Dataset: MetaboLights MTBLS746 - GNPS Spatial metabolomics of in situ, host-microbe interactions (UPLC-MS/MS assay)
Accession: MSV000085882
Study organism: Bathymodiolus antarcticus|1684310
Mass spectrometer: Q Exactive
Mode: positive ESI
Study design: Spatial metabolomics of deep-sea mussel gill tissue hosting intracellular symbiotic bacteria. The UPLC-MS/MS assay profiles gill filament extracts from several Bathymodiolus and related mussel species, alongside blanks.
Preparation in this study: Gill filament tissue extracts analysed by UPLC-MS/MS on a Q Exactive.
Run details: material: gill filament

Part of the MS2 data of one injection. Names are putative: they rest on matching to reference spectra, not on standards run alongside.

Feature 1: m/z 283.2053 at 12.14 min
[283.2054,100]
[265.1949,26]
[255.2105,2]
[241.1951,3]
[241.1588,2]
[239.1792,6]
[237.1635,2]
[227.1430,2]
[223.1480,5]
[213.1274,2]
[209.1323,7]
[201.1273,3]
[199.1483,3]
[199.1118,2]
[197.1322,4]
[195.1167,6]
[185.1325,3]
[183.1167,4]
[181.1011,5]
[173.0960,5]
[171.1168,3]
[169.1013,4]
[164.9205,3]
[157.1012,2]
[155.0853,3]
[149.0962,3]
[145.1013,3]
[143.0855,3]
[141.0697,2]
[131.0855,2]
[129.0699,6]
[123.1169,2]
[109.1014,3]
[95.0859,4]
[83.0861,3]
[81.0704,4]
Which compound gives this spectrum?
Composition C20H27O+; not identified further.
Fragment ions: 81.0704 C6H9+ | 83.0861 C6H11+ | 95.0859 C7H11+ | 109.1014 C8H13+ | 123.1169 C9H15+ | 129.0699 C10H9+ | 131.0855 C10H11+ | 141.0697 C11H9+ | 143.0855 C11H11+ | 145.1013 C11H13+ | 149.0962 C10H13O+ | 155.0853 C12H11+ | 157.1012 C12H13+ | 169.1013 C13H13+ | 171.1168 C13H15+ | 173.0960 C12H13O+ | 181.1011 C14H13+ | 183.1167 C14H15+ | 185.1325 C14H17+ loss of C6H10O | 195.1167 C15H15+ loss of C5H12O | 197.1322 C15H17+ loss of C5H10O | 199.1118 C14H15O+ loss of C6H12 | 199.1483 C15H19+ loss of C5H8O | 201.1273 C14H17O+ loss of C6H10 | 209.1323 C16H17+ loss of C4H10O | 213.1274 C15H17O+ loss of C5H10 | 223.1480 C17H19+ loss of C3H8O | 227.1430 C16H19O+ loss of C4H8 | 237.1635 C18H21+ loss of C2H6O | 239.1792 C18H23+ loss of C2H4O | 241.1588 C17H21O+ loss of C3H6 | 241.1951 C18H25+ loss of C2H2O | 255.2105 C19H27+ loss of CO | 265.1949 C20H25+ loss of H2O | 283.2054 C20H27O+ (precursor)

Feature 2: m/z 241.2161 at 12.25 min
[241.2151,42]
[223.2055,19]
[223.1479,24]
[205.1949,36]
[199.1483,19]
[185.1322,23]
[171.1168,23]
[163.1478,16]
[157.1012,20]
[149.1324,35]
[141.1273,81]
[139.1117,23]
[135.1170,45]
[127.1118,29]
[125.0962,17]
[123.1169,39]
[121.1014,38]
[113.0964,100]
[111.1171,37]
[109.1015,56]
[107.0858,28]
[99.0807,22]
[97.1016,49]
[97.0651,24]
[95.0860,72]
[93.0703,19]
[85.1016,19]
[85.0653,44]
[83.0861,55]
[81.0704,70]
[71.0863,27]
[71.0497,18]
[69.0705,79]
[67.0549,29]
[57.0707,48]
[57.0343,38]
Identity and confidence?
Composition C15H29O2+; not identified further.
Fragment ions: 57.0343 C3H5O+ | 57.0707 C4H9+ | 67.0549 C5H7+ | 69.0705 C5H9+ | 71.0497 C4H7O+ | 71.0863 C5H11+ | 81.0704 C6H9+ | 83.0861 C6H11+ | 85.0653 C5H9O+ | 85.1016 C6H13+ | 93.0703 C7H9+ | 95.0860 C7H11+ | 97.0651 C6H9O+ | 97.1016 C7H13+ | 99.0807 C6H11O+ | 107.0858 C8H11+ | 109.1015 C8H13+ | 111.1171 C8H15+ | 113.0964 C7H13O+ | 121.1014 C9H13+ | 123.1169 C9H15+ | 125.0962 C8H13O+ | 127.1118 C8H15O+ | 139.1117 C9H15O+ | 141.1273 C9H17O+ | 163.1478 C12H19+ loss of C3H10O2 | 205.1949 C15H25+ loss of 2 H2O | 223.2055 C15H27O+ loss of H2O | 241.2151 C15H29O2+ (precursor)

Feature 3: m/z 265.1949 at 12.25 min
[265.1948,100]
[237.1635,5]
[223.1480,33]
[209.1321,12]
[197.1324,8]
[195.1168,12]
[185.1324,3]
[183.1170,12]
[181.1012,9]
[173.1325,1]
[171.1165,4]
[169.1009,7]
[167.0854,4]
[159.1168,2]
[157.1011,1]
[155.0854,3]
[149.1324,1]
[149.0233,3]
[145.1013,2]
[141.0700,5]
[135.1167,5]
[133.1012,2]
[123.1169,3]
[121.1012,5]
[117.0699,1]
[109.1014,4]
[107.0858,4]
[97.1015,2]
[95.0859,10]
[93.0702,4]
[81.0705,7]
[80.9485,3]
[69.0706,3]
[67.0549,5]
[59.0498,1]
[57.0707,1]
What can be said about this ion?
Composition C20H25+; not identified further.
Fragment ions: 57.0707 C4H9+ | 67.0549 C5H7+ | 69.0706 C5H9+ | 81.0705 C6H9+ | 93.0702 C7H9+ | 95.0859 C7H11+ | 97.1015 C7H13+ | 107.0858 C8H11+ | 109.1014 C8H13+ | 121.1012 C9H13+ | 123.1169 C9H15+ | 133.1012 C10H13+ | 135.1167 C10H15+ | 141.0700 C11H9+ | 145.1013 C11H13+ | 155.0854 C12H11+ | 157.1011 C12H13+ | 159.1168 C12H15+ | 167.0854 C13H11+ loss of C7H14 | 169.1009 C13H13+ loss of C7H12 | 171.1165 C13H15+ loss of C7H10 | 173.1325 C13H17+ loss of C7H8 | 181.1012 C14H13+ loss of C6H12 | 183.1170 C14H15+ loss of C6H10 | 185.1324 C14H17+ loss of C6H8 | 195.1168 C15H15+ loss of C5H10 | 197.1324 C15H17+ loss of C5H8 | 209.1321 C16H17+ loss of C4H8 | 223.1480 C17H19+ loss of C3H6 | 237.1635 C18H21+ loss of C2H4 | 265.1948 C20H25+ (precursor)

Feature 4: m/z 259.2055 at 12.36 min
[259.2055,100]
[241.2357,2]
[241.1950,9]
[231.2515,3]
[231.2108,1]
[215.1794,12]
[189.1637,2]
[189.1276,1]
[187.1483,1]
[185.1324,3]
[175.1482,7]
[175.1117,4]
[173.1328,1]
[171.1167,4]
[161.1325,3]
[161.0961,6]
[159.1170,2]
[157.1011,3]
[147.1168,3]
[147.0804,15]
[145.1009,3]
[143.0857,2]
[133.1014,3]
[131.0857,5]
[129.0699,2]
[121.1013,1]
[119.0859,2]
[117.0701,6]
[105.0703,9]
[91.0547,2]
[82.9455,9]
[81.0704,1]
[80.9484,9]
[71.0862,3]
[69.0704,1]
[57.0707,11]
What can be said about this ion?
Composition C18H27O+; not identified further.
Fragment ions: 57.0707 C4H9+ | 69.0704 C5H9+ | 71.0862 C5H11+ | 81.0704 C6H9+ | 91.0547 C7H7+ | 105.0703 C8H9+ | 117.0701 C9H9+ | 119.0859 C9H11+ | 121.1013 C9H13+ | 129.0699 C10H9+ | 131.0857 C10H11+ | 133.1014 C10H13+ | 143.0857 C11H11+ | 145.1009 C11H13+ | 147.0804 C10H11O+ | 147.1168 C11H15+ | 157.1011 C12H13+ | 159.1170 C12H15+ | 161.0961 C11H13O+ loss of C7H14 | 161.1325 C12H17+ loss of C6H10O | 171.1167 C13H15+ loss of C5H12O | 173.1328 C13H17+ loss of C5H10O | 175.1117 C12H15O+ loss of C6H12 | 175.1482 C13H19+ loss of C5H8O | 185.1324 C14H17+ loss of C4H10O | 187.1483 C14H19+ loss of C4H8O | 189.1276 C13H17O+ loss of C5H10 | 189.1637 C14H21+ loss of C4H6O | 215.1794 C16H23+ loss of C2H4O | 231.2108 C17H27+ loss of CO | 241.1950 C18H25+ loss of H2O | 259.2055 C18H27O+ (precursor)

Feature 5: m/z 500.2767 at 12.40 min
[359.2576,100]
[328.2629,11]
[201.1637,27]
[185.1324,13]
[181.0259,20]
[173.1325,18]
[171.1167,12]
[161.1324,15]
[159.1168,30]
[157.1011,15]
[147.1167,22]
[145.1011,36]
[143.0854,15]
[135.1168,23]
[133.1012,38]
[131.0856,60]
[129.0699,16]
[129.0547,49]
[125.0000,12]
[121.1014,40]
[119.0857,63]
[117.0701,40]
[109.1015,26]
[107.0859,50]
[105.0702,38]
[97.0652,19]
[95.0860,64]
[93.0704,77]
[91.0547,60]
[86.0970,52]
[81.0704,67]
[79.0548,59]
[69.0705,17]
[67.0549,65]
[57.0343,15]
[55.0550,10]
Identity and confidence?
Level 3: LPE 20:5 | C25H42NO7P | [M+H]+.
Fragment ions: 55.0550 C4H7+ | 57.0343 C3H5O+ | 67.0549 C5H7+ | 69.0705 C5H9+ | 79.0548 C6H7+ | 81.0704 C6H9+ | 91.0547 C7H7+ | 93.0704 C7H9+ | 95.0860 C7H11+ | 97.0652 C6H9O+ | 105.0702 C8H9+ | 107.0859 C8H11+ | 109.1015 C8H13+ | 117.0701 C9H9+ | 119.0857 C9H11+ | 121.1014 C9H13+ | 129.0547 C6H9O3+ | 129.0699 C10H9+ | 131.0856 C10H11+ | 133.1012 C10H13+ | 135.1168 C10H15+ | 143.0854 C11H11+ | 145.1011 C11H13+ | 147.1167 C11H15+ | 157.1011 C12H13+ | 159.1168 C12H15+ | 161.1324 C12H17+ | 171.1167 C13H15+ | 173.1325 C13H17+ | 181.0259 C5H10O5P+ | 185.1324 C14H17+ | 201.1637 C15H21+

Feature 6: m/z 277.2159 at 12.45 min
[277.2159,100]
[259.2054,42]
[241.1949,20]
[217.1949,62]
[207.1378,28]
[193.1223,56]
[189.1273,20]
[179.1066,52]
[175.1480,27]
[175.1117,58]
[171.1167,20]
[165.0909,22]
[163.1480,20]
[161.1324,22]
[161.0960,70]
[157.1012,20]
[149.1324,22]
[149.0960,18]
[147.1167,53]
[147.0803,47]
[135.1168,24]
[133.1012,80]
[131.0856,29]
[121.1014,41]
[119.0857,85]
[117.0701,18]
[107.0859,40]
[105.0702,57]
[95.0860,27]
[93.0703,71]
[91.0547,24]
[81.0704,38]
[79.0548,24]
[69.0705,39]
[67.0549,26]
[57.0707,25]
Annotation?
Composition C18H29O2+; not identified further.
Fragment ions: 57.0707 C4H9+ | 67.0549 C5H7+ | 69.0705 C5H9+ | 79.0548 C6H7+ | 81.0704 C6H9+ | 91.0547 C7H7+ | 93.0703 C7H9+ | 95.0860 C7H11+ | 105.0702 C8H9+ | 107.0859 C8H11+ | 117.0701 C9H9+ | 119.0857 C9H11+ | 121.1014 C9H13+ | 131.0856 C10H11+ | 133.1012 C10H13+ | 135.1168 C10H15+ | 147.0803 C10H11O+ | 147.1167 C11H15+ | 149.0960 C10H13O+ | 149.1324 C11H17+ | 161.0960 C11H13O+ | 161.1324 C12H17+ | 163.1480 C12H19+ | 165.0909 C10H13O2+ | 175.1117 C12H15O+ | 175.1480 C13H19+ | 179.1066 C11H15O2+ loss of C7H14 | 189.1273 C13H17O+ loss of C5H12O | 193.1223 C12H17O2+ loss of C6H12 | 207.1378 C13H19O2+ loss of C5H10 | 217.1949 C16H25+ loss of C2H4O2 | 241.1949 C18H25+ loss of 2 H2O | 259.2054 C18H27O+ loss of H2O | 277.2159 C18H29O2+ (precursor)

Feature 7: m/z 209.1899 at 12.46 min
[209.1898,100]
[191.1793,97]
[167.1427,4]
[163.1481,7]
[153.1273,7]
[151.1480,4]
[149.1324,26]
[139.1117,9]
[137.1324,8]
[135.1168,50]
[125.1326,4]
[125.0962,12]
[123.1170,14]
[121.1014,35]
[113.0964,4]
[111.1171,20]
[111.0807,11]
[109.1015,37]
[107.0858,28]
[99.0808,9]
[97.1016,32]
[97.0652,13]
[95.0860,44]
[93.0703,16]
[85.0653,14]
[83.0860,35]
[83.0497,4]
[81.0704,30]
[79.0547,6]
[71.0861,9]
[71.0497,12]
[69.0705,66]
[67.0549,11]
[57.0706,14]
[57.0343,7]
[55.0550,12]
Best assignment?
Composition C14H25O+; not identified further.
Fragment ions: 55.0550 C4H7+ | 57.0343 C3H5O+ | 57.0706 C4H9+ | 67.0549 C5H7+ | 69.0705 C5H9+ | 71.0497 C4H7O+ | 71.0861 C5H11+ | 79.0547 C6H7+ | 81.0704 C6H9+ | 83.0860 C6H11+ | 85.0653 C5H9O+ | 93.0703 C7H9+ | 95.0860 C7H11+ | 97.0652 C6H9O+ | 97.1016 C7H13+ | 99.0808 C6H11O+ | 107.0858 C8H11+ | 109.1015 C8H13+ | 111.0807 C7H11O+ loss of C7H14 | 111.1171 C8H15+ loss of C6H10O | 121.1014 C9H13+ loss of C5H12O | 123.1170 C9H15+ loss of C5H10O | 125.0962 C8H13O+ loss of C6H12 | 125.1326 C9H17+ loss of C5H8O | 135.1168 C10H15+ loss of C4H10O | 137.1324 C10H17+ loss of C4H8O | 139.1117 C9H15O+ loss of C5H10 | 149.1324 C11H17+ loss of C3H8O | 151.1480 C11H19+ loss of C3H6O | 153.1273 C10H17O+ loss of C4H8 | 163.1481 C12H19+ loss of C2H6O | 191.1793 C14H23+ loss of H2O | 209.1898 C14H25O+ (precursor)

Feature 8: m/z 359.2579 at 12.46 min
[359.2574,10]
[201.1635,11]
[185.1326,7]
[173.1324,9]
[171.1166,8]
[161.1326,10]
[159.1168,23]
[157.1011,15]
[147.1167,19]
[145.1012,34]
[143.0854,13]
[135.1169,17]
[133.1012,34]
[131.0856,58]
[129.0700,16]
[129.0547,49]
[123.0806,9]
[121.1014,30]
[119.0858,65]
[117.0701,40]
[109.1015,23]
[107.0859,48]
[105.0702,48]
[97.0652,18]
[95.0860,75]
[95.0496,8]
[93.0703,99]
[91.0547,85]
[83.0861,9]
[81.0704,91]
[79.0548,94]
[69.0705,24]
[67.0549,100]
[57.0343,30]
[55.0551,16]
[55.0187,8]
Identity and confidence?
Composition C23H35O3+; not identified further. Co-elutes with 5, which gives this ion as a fragment: possibly formed in the source.
Fragment ions: 55.0187 C3H3O+ | 55.0551 C4H7+ | 57.0343 C3H5O+ | 67.0549 C5H7+ | 69.0705 C5H9+ | 79.0548 C6H7+ | 81.0704 C6H9+ | 83.0861 C6H11+ | 91.0547 C7H7+ | 93.0703 C7H9+ | 95.0496 C6H7O+ | 95.0860 C7H11+ | 97.0652 C6H9O+ | 105.0702 C8H9+ | 107.0859 C8H11+ | 109.1015 C8H13+ | 117.0701 C9H9+ | 119.0858 C9H11+ | 121.1014 C9H13+ | 123.0806 C8H11O+ | 129.0547 C6H9O3+ | 129.0700 C10H9+ | 131.0856 C10H11+ | 133.1012 C10H13+ | 135.1169 C10H15+ | 143.0854 C11H11+ | 145.1012 C11H13+ | 147.1167 C11H15+ | 157.1011 C12H13+ | 159.1168 C12H15+ | 161.1326 C12H17+ | 171.1166 C13H15+ | 173.1324 C13H17+ | 185.1326 C14H17+ | 201.1635 C15H21+ | 359.2574 C23H35O3+ (precursor)

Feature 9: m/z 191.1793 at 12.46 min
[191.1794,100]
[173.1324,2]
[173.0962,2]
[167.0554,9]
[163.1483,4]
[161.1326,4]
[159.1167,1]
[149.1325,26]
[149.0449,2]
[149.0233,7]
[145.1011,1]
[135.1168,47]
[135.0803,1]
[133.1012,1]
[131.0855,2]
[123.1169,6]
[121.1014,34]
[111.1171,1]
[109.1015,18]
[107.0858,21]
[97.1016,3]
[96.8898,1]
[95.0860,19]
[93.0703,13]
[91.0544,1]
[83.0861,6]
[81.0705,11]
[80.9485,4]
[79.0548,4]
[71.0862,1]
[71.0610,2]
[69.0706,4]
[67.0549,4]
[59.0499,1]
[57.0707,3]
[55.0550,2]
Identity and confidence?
Composition C14H23+; not identified further. May be an in-source fragment of 7.
Fragment ions: 55.0550 C4H7+ | 57.0707 C4H9+ | 67.0549 C5H7+ | 69.0706 C5H9+ | 79.0548 C6H7+ | 81.0705 C6H9+ | 83.0861 C6H11+ | 93.0703 C7H9+ loss of C7H14 | 95.0860 C7H11+ loss of C7H12 | 97.1016 C7H13+ loss of C7H10 | 107.0858 C8H11+ loss of C6H12 | 109.1015 C8H13+ loss of C6H10 | 121.1014 C9H13+ loss of C5H10 | 123.1169 C9H15+ loss of C5H8 | 135.1168 C10H15+ loss of C4H8 | 149.1325 C11H17+ loss of C3H6 | 161.1326 C12H17+ loss of C2H6 | 163.1483 C12H19+ loss of C2H4 | 191.1794 C14H23+ (precursor)

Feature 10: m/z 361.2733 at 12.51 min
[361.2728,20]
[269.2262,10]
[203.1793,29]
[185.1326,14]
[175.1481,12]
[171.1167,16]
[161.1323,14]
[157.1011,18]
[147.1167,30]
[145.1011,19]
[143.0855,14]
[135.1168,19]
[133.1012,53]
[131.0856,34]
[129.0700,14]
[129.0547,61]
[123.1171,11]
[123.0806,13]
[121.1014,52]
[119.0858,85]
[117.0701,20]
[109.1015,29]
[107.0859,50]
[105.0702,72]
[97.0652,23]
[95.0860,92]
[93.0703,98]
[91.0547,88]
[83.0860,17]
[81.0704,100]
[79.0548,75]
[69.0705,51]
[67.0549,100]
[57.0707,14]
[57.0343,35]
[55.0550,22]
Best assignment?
Composition C23H37O3+; not identified further.
Fragment ions: 55.0550 C4H7+ | 57.0343 C3H5O+ | 57.0707 C4H9+ | 67.0549 C5H7+ | 69.0705 C5H9+ | 79.0548 C6H7+ | 81.0704 C6H9+ | 83.0860 C6H11+ | 91.0547 C7H7+ | 93.0703 C7H9+ | 95.0860 C7H11+ | 97.0652 C6H9O+ | 105.0702 C8H9+ | 107.0859 C8H11+ | 109.1015 C8H13+ | 117.0701 C9H9+ | 119.0858 C9H11+ | 121.1014 C9H13+ | 123.0806 C8H11O+ | 123.1171 C9H15+ | 129.0547 C6H9O3+ | 129.0700 C10H9+ | 131.0856 C10H11+ | 133.1012 C10H13+ | 135.1168 C10H15+ | 143.0855 C11H11+ | 145.1011 C11H13+ | 147.1167 C11H15+ | 157.1011 C12H13+ | 161.1323 C12H17+ | 171.1167 C13H15+ | 175.1481 C13H19+ | 185.1326 C14H17+ | 203.1793 C15H23+ | 269.2262 C20H29+ loss of C3H8O3 | 361.2728 C23H37O3+ (precursor)

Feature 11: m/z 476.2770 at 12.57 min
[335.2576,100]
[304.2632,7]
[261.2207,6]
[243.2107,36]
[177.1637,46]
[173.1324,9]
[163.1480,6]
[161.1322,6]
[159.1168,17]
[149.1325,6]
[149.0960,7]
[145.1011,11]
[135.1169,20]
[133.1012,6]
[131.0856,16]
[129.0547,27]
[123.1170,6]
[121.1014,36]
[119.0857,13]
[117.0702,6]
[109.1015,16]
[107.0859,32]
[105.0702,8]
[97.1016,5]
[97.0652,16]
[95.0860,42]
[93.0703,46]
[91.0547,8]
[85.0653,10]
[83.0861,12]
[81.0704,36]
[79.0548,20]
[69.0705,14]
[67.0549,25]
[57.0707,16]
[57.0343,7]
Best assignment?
[M+H]+ of LPE 18:3, C23H42NO7P (rule-based lipid annotation).
Fragment ions: 57.0343 C3H5O+ | 57.0707 C4H9+ | 67.0549 C5H7+ | 69.0705 C5H9+ | 79.0548 C6H7+ | 81.0704 C6H9+ | 83.0861 C6H11+ | 85.0653 C5H9O+ | 91.0547 C7H7+ | 93.0703 C7H9+ | 95.0860 C7H11+ | 97.0652 C6H9O+ | 97.1016 C7H13+ | 105.0702 C8H9+ | 107.0859 C8H11+ | 109.1015 C8H13+ | 117.0702 C9H9+ | 119.0857 C9H11+ | 121.1014 C9H13+ | 123.1170 C9H15+ | 129.0547 C6H9O3+ | 131.0856 C10H11+ | 133.1012 C10H13+ | 135.1169 C10H15+ | 145.1011 C11H13+ | 149.0960 C10H13O+ | 149.1325 C11H17+ | 159.1168 C12H15+ | 161.1322 C12H17+ | 163.1480 C12H19+ | 173.1324 C13H17+ | 177.1637 C13H21+ | 243.2107 C18H27+

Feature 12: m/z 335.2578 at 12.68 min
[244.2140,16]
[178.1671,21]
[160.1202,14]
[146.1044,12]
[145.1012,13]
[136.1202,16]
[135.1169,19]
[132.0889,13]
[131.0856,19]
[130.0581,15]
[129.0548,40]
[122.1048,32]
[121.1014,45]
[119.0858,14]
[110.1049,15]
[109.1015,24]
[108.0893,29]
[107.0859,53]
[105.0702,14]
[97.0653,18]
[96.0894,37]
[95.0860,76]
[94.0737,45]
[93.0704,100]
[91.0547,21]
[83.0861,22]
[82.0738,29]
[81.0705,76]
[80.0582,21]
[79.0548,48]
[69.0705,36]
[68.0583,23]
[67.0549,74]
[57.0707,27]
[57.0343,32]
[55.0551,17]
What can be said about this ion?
Composition C21H35O3+; not identified further.
Fragment ions: 55.0551 C4H7+ | 57.0343 C3H5O+ | 57.0707 C4H9+ | 67.0549 C5H7+ | 69.0705 C5H9+ | 79.0548 C6H7+ | 81.0705 C6H9+ | 83.0861 C6H11+ | 91.0547 C7H7+ | 93.0704 C7H9+ | 95.0860 C7H11+ | 97.0653 C6H9O+ | 105.0702 C8H9+ | 107.0859 C8H11+ | 109.1015 C8H13+ | 119.0858 C9H11+ | 121.1014 C9H13+ | 129.0548 C6H9O3+ | 131.0856 C10H11+ | 135.1169 C10H15+ | 145.1012 C11H13+

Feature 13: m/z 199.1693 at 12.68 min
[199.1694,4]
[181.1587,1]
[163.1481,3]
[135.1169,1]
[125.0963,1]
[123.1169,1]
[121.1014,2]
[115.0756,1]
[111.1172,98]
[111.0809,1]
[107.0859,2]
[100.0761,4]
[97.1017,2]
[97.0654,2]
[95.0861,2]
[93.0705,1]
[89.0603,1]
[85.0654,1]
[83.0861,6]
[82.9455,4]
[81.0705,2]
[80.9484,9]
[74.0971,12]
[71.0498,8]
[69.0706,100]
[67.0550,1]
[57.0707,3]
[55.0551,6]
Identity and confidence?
Composition C12H23O2+; not identified further.
Fragment ions: 55.0551 C4H7+ | 69.0706 C5H9+ | 71.0498 C4H7O+ | 83.0861 C6H11+ | 111.1172 C8H15+ loss of C4H8O2 | 199.1694 C12H23O2+ (precursor)

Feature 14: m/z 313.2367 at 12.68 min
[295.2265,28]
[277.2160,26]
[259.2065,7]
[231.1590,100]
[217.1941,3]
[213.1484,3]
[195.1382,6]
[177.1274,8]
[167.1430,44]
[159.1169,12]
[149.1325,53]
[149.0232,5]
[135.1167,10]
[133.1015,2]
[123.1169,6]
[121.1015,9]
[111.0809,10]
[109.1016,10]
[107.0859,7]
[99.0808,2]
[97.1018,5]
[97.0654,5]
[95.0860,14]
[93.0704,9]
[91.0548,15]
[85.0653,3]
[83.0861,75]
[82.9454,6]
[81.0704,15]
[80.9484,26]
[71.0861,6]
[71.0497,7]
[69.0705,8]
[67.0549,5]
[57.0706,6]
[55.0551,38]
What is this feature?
Composition C18H33O4+; not identified further.
Fragment ions: 55.0551 C4H7+ | 57.0706 C4H9+ | 67.0549 C5H7+ | 69.0705 C5H9+ | 71.0497 C4H7O+ | 71.0861 C5H11+ | 81.0704 C6H9+ | 83.0861 C6H11+ | 91.0548 C7H7+ | 93.0704 C7H9+ | 95.0860 C7H11+ | 97.0654 C6H9O+ | 97.1018 C7H13+ | 107.0859 C8H11+ | 109.1016 C8H13+ | 111.0809 C7H11O+ | 121.1015 C9H13+ | 123.1169 C9H15+ | 135.1167 C10H15+ | 149.1325 C11H17+ | 159.1169 C12H15+ | 167.1430 C11H19O+ | 195.1382 C12H19O2+ | 231.1590 C12H23O4+ loss of C6H10 | 259.2065 C18H27O+ loss of 3 H2O | 277.2160 C18H29O2+ loss of 2 H2O

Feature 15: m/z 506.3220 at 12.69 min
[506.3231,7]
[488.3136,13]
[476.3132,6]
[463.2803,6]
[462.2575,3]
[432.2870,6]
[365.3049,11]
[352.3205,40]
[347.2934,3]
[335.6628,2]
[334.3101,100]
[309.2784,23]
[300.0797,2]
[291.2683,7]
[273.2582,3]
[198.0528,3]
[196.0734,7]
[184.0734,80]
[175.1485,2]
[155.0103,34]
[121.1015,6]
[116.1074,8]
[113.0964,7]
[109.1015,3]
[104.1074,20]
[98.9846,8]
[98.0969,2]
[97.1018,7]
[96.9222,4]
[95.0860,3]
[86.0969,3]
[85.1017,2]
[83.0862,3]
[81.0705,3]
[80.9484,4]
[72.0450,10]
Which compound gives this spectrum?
The ion is best explained as C25H49NO7P+.
Fragment ions: 72.0450 C3H6NO+ | 97.1018 C7H13+ | 98.9846 H4O4P+ | 104.1074 C5H14NO+ | 113.0964 C7H13O+ | 116.1074 C6H14NO+ | 121.1015 C9H13+ | 155.0103 C3H8O5P+ | 184.0734 C5H15NO4P+ | 196.0734 C6H15NO4P+ | 291.2683 C20H35O+ | 365.3049 C23H41O3+ | 488.3136 C25H47NO6P+ loss of H2O | 506.3231 C25H49NO7P+ (precursor)

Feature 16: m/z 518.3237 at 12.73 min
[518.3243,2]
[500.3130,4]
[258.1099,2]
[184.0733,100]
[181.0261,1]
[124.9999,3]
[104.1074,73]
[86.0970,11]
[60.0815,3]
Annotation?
LPC 18:3, C26H48NO7P, [M+H]+; lysophosphatidylcholine by its class-specific fragments.
Fragment ions: 86.0970 C5H12N+ | 104.1074 C5H14NO+ | 184.0733 C5H15NO4P+ | 518.3243 C26H49NO7P+ (precursor)

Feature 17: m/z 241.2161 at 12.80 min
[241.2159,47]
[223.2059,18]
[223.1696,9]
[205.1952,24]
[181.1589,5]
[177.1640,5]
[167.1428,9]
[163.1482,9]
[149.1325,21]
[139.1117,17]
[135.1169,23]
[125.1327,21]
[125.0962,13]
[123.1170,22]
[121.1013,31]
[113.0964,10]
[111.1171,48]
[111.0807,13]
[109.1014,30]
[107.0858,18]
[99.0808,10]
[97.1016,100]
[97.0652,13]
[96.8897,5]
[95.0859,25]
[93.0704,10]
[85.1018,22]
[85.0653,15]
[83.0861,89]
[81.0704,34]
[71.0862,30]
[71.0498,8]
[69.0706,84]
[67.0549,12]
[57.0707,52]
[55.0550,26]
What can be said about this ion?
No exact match. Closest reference: 16-hydroxypalmitic acid, O=C(O)CCCCCCCCCCCCCCCO ([M+H-H2O]+ 255.2319), shifted by -14.0157 (-CH2). (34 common, 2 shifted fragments) That gives C15H29O2+. The formula is firmer than the structure.
Fragment ions: 55.0550 C4H7+ | 57.0707 C4H9+ | 67.0549 C5H7+ | 69.0706 C5H9+ | 71.0498 C4H7O+ | 71.0862 C5H11+ | 81.0704 C6H9+ | 83.0861 C6H11+ | 85.0653 C5H9O+ | 85.1018 C6H13+ | 93.0704 C7H9+ | 95.0859 C7H11+ | 97.0652 C6H9O+ | 97.1016 C7H13+ | 99.0808 C6H11O+ | 107.0858 C8H11+ | 109.1014 C8H13+ | 111.0807 C7H11O+ | 111.1171 C8H15+ | 121.1013 C9H13+ | 123.1170 C9H15+ | 125.0962 C8H13O+ | 139.1117 C9H15O+ | 163.1482 C12H19+ loss of C3H10O2 | 167.1428 C11H19O+ loss of C4H10O | 177.1640 C13H21+ loss of C2H8O2 | 181.1589 C12H21O+ loss of C3H8O | 205.1952 C15H25+ loss of 2 H2O | 223.2059 C15H27O+ loss of H2O | 241.2159 C15H29O2+ (precursor)

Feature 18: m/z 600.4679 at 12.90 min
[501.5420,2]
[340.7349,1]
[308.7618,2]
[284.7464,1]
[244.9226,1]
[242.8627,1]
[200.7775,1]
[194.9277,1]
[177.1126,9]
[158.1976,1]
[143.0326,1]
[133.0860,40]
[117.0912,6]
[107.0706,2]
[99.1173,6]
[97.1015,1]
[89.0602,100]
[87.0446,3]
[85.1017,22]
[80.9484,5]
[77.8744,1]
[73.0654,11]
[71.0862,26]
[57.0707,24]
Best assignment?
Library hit: Polidocanol; C30H62O10; [M+NH4]+; CCCCCCCCCCCCOCCOCCOCCOCCOCCOCCOCCOCCOCCO. Chain isomers are possible.
Fragment ions: 57.0707 C4H9+ | 71.0862 C5H11+ | 73.0654 C4H9O+ | 85.1017 C6H13+ | 89.0602 C4H9O2+ | 117.0912 C6H13O2+ | 133.0860 C6H13O3+ | 177.1126 C8H17O4+
